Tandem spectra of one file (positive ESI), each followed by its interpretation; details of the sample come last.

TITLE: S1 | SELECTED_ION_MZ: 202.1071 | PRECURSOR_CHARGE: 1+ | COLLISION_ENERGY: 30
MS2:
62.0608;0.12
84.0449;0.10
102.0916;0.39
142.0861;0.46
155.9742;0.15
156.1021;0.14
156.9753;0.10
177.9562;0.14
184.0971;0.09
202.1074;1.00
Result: Composition C9H16NO4+; not identified further. Eluted at 172 s.
Peaks: m/z 202.1074 C9H16NO4+ (precursor); m/z 184.0971 C9H14NO3+ loss of H2O; m/z 156.1021 C8H14NO2+ loss of CH2O2; m/z 142.0861 C7H12NO2+ loss of C2H4O2; m/z 102.0916 C5H12NO+; m/z 84.0449 C4H6NO+; m/z 62.0608 C2H8NO+

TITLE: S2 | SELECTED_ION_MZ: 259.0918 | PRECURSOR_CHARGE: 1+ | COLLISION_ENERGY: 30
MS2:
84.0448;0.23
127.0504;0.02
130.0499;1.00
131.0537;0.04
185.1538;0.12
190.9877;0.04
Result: Composition C10H15N2O6+; not identified further. Likely class: Carboxylic acids and derivatives. Eluted at 174 s.
Peaks: m/z 130.0499 C5H8NO3+; m/z 84.0448 C4H6NO+

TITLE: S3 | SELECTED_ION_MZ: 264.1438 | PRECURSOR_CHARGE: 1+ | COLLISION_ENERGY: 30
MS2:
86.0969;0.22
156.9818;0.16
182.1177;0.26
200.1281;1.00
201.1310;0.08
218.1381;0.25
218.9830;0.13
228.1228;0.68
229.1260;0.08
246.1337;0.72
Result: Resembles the [M+H]+ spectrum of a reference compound (CC(C)CC(NC(C=O)C(O)C(O)C(O)CO)C(=O)O, m/z 294.1547); the precursor differs by -CH2O. Formula C11H21NO6, [M+H]+. Treat the relationship as a lead only. Eluted at 177 s.
Peaks: m/z 246.1337 C11H20NO5+ loss of H2O; m/z 228.1228 C11H18NO4+ loss of 2 H2O; m/z 200.1281 C10H18NO3+ loss of CH2O2 + H2O; m/z 182.1177 C10H16NO2+ loss of CH6O4; m/z 86.0969 C5H12N+

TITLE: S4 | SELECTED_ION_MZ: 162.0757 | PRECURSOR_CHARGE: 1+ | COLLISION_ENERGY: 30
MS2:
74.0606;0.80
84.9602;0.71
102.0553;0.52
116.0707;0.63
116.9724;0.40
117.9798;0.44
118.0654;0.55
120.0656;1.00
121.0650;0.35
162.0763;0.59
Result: Likely formula C6H11NO4 ([M+H]+, ion C6H12NO4+). Eluted at 179 s.
Peaks: m/z 162.0763 C6H12NO4+ (precursor); m/z 120.0656 C4H10NO3+ loss of C2H2O; m/z 116.0707 C5H10NO2+ loss of CH2O2; m/z 102.0553 C4H8NO2+ loss of C2H4O2; m/z 74.0606 C3H8NO+ loss of C3H4O3

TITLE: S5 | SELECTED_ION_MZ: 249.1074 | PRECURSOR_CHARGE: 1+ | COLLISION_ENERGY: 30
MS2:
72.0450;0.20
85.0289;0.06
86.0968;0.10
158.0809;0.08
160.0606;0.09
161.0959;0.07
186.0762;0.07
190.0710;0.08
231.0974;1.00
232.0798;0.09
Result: Likely formula C9H16N2O6 ([M+H]+, ion C9H17N2O6+). Eluted at 180 s.
Peaks: m/z 231.0974 C9H15N2O5+ loss of H2O; m/z 190.0710 C7H12NO5+ loss of C2H5NO; m/z 186.0762 C8H12NO4+ loss of CH5NO2; m/z 160.0606 C6H10NO4+ loss of C3H7NO2; m/z 158.0809 C7H12NO3+ loss of C2H5NO3; m/z 86.0968 C5H12N+; m/z 85.0289 C4H5O2+; m/z 72.0450 C3H6NO+

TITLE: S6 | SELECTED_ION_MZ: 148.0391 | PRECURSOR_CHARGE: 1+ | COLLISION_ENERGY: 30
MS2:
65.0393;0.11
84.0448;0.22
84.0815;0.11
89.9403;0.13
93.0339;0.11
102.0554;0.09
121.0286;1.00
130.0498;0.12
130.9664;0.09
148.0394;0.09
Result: Composition C8H6NO2+; not identified further. Eluted at 196 s.
Peaks: m/z 148.0394 C8H6NO2+ (precursor); m/z 121.0286 C7H5O2+ loss of HCN; m/z 93.0339 C6H5O+ loss of C2HNO; m/z 65.0393 C5H5+ loss of C3HNO2

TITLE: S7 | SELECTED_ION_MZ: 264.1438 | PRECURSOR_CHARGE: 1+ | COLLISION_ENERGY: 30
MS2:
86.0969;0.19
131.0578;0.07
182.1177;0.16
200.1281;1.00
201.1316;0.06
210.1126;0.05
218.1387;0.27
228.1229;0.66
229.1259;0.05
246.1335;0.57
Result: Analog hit: a known compound | CC(C)CC(NC(C=O)C(O)C(O)C(O)CO)C(=O)O | [M+H]+ | delta -30.0106 | -CH2O. Likely C11H21NO6, observed as [M+H]+. Treat the relationship as a lead only. Eluted at 200 s.
Peaks: m/z 246.1335 C11H20NO5+ loss of H2O; m/z 228.1229 C11H18NO4+ loss of 2 H2O; m/z 218.1387 C10H20NO4+ loss of CH2O2; m/z 210.1126 C11H16NO3+ loss of 3 H2O; m/z 200.1281 C10H18NO3+ loss of CH2O2 + H2O; m/z 182.1177 C10H16NO2+ loss of CH6O4; m/z 86.0969 C5H12N+

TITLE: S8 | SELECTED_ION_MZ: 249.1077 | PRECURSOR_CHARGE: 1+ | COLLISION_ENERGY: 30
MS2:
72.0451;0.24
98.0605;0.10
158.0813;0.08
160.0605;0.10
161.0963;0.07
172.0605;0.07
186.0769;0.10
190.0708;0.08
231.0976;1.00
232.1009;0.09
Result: Likely formula C9H16N2O6 ([M+H]+, ion C9H17N2O6+). Eluted at 204 s.
Peaks: m/z 231.0976 C9H15N2O5+ loss of H2O; m/z 190.0708 C7H12NO5+ loss of C2H5NO; m/z 186.0769 C8H12NO4+ loss of CH5NO2; m/z 172.0605 C7H10NO4+ loss of C2H7NO2; m/z 160.0605 C6H10NO4+ loss of C3H7NO2; m/z 158.0813 C7H12NO3+ loss of C2H5NO3; m/z 98.0605 C5H8NO+; m/z 72.0451 C3H6NO+

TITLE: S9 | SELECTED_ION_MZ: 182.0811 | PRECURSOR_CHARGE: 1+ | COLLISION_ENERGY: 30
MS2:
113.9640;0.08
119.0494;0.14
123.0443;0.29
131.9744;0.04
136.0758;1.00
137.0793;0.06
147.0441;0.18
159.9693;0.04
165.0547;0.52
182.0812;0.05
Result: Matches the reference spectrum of Tyrosine. Formula C9H11NO3, ion [M+H]+, structure NC(Cc1ccc(O)cc1)C(=O)O. (Carboxylic acids and derivatives). Eluted at 212 s.
Peaks: m/z 182.0812 C9H12NO3+ (precursor); m/z 165.0547 C9H9O3+ loss of NH3; m/z 147.0441 C9H7O2+ loss of H2O + NH3; m/z 136.0758 C8H10NO+ loss of CH2O2; m/z 123.0443 C7H7O2+ loss of C2H5NO; m/z 119.0494 C8H7O+ loss of CH5NO2

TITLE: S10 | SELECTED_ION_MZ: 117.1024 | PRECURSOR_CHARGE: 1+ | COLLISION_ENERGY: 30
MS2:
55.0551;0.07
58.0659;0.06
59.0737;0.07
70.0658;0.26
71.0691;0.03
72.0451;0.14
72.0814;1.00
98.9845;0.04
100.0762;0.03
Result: Composition C5H13N2O+; not identified further. Eluted at 251 s.
Peaks: m/z 72.0814 C4H10N+ loss of CH3NO; m/z 72.0451 C3H6NO+ loss of C2H7N; m/z 70.0658 C4H8N+ loss of CH5NO; m/z 58.0659 C3H8N+ loss of C2H5NO; m/z 55.0551 C4H7+ loss of CH6N2O

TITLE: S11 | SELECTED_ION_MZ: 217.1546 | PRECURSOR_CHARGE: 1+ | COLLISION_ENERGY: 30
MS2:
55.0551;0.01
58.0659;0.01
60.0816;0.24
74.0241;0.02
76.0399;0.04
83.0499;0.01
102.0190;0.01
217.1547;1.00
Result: Composition C10H21N2O3+; not identified further. Likely class: Carboxylic acids and derivatives. Eluted at 254 s.
Peaks: m/z 217.1547 C10H21N2O3+ (precursor); m/z 102.0190 C3H4NO3+; m/z 76.0399 C2H6NO2+; m/z 74.0241 C2H4NO2+; m/z 60.0816 C3H10N+; m/z 58.0659 C3H8N+

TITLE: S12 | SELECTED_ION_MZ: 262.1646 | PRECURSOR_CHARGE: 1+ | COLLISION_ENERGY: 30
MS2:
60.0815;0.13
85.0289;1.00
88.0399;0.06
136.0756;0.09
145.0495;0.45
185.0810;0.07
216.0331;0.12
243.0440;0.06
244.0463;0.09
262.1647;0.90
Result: acylcarnitine; CAR 5:0;O; C12H23NO5; [M+H]+. Only the carbons, unsaturation and extra oxygens of the chain are known. Eluted at 262 s.
Peaks: m/z 262.1647 C12H24NO5+ (precursor); m/z 185.0810 C9H13O4+ loss of C3H11NO; m/z 145.0495 C6H9O4+; m/z 136.0756 C8H10NO+; m/z 88.0399 C3H6NO2+; m/z 85.0289 C4H5O2+; m/z 60.0815 C3H10N+

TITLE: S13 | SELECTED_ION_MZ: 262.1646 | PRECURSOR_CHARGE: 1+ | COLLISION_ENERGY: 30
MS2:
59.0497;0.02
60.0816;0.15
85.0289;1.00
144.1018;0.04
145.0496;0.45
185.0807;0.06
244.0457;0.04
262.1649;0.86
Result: Level 3: CAR 5:0;O | C12H23NO5 | [M+H]+. Eluted at 286 s.
Peaks: m/z 262.1649 C12H24NO5+ (precursor); m/z 185.0807 C9H13O4+ loss of C3H11NO; m/z 145.0496 C6H9O4+; m/z 85.0289 C4H5O2+; m/z 60.0816 C3H10N+

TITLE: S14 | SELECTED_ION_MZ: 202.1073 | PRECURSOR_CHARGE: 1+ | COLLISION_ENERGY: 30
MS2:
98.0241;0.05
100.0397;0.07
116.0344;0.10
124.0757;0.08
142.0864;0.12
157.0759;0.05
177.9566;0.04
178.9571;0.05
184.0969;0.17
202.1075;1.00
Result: Composition C9H16NO4+; not identified further. Eluted at 290 s.
Peaks: m/z 202.1075 C9H16NO4+ (precursor); m/z 184.0969 C9H14NO3+ loss of H2O; m/z 142.0864 C7H12NO2+ loss of C2H4O2; m/z 124.0757 C7H10NO+ loss of C2H6O3; m/z 116.0344 C4H6NO3+ loss of C5H10O; m/z 100.0397 C4H6NO2+; m/z 98.0241 C4H4NO2+

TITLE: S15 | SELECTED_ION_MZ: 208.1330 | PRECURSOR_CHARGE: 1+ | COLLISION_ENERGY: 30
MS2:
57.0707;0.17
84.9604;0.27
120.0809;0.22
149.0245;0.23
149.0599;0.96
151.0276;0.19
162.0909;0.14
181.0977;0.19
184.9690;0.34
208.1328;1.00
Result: Composition C12H18NO2+; not identified further. Eluted at 299 s.
Peaks: m/z 208.1328 C12H18NO2+ (precursor); m/z 162.0909 C10H12NO+ loss of C2H6O; m/z 149.0599 C9H9O2+ loss of C3H9N; m/z 120.0809 C8H10N+ loss of C4H8O2; m/z 57.0707 C4H9+

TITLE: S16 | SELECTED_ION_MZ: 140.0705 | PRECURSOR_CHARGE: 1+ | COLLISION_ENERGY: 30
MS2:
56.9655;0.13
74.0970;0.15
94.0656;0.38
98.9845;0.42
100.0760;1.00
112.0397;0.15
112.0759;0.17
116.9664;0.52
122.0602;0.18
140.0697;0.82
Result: Composition C7H10NO2+; not identified further. Eluted at 313 s.
Peaks: m/z 140.0697 C7H10NO2+ (precursor); m/z 122.0602 C7H8NO+ loss of H2O; m/z 112.0759 C6H10NO+ loss of CO; m/z 112.0397 C5H6NO2+ loss of C2H4; m/z 94.0656 C6H8N+ loss of CH2O2

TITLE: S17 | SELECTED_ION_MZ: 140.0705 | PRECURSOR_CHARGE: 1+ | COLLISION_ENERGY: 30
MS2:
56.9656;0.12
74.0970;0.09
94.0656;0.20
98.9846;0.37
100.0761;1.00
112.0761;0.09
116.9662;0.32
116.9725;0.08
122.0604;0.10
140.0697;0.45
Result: Composition C7H10NO2+; not identified further. Eluted at 338 s.
Peaks: m/z 140.0697 C7H10NO2+ (precursor); m/z 122.0604 C7H8NO+ loss of H2O; m/z 112.0761 C6H10NO+ loss of CO; m/z 94.0656 C6H8N+ loss of CH2O2

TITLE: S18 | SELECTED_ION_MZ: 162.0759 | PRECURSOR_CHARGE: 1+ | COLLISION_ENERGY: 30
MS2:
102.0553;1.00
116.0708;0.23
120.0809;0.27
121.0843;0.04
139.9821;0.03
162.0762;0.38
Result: Likely formula C6H11NO4 ([M+H]+, ion C6H12NO4+). Likely class: Carboxylic acids and derivatives. Eluted at 344 s.
Ranked candidates for C6H11NO4 [M+H]+: 2-(ethylamino)butanedioic acid, CCNC(CC(=O)O)C(=O)O: 13%; not listed: 87%
Peaks: m/z 162.0762 C6H12NO4+ (precursor); m/z 116.0708 C5H10NO2+ loss of CH2O2; m/z 102.0553 C4H8NO2+ loss of C2H4O2

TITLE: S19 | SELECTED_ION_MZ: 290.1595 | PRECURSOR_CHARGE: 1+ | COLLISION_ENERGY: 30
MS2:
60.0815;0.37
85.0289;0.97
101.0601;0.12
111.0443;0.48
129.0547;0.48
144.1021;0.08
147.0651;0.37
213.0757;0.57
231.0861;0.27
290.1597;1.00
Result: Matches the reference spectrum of CAR 6:1;O2: C13H23NO6, ion [M+H]+. Belongs to acylcarnitine. Eluted at 350 s.
Peaks: m/z 290.1597 C13H24NO6+ (precursor); m/z 231.0861 C10H15O6+ loss of C3H9N; m/z 213.0757 C10H13O5+ loss of C3H11NO; m/z 144.1021 C7H14NO2+; m/z 129.0547 C6H9O3+; m/z 111.0443 C6H7O2+; m/z 85.0289 C4H5O2+; m/z 60.0815 C3H10N+

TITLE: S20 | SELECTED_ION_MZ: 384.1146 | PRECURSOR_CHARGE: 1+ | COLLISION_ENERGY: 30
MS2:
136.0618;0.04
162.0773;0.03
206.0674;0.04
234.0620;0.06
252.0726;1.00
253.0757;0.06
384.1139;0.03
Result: S-N6-succinyladenosine, C14H17N5O8, [M+H]+, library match (level 2). SMILES O=C(O)CC(Nc1ncnc2c1ncn2C1OC(CO)C(O)C1O)C(=O)O. Belongs to Nucleosides, nucleotides, and analogues / Purine nucleosides. Eluted at 358 s.
Peaks: m/z 384.1139 C14H18N5O8+ (precursor); m/z 252.0726 C9H10N5O4+ (*n1cnc2c(NC(CC(=O)O)C(=O)O)ncnc21); m/z 206.0674 C8H8N5O2+; m/z 136.0618 C5H6N5+ protonated adenine

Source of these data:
Sample origin: Mus musculus
Mass spectrometer: Thermo Q Exactive Orbitrap
Time: day 21 after surgery
Material: kidney
Strain: C57BL/6
Method: positive mode
Treatment: sham surgery
Study: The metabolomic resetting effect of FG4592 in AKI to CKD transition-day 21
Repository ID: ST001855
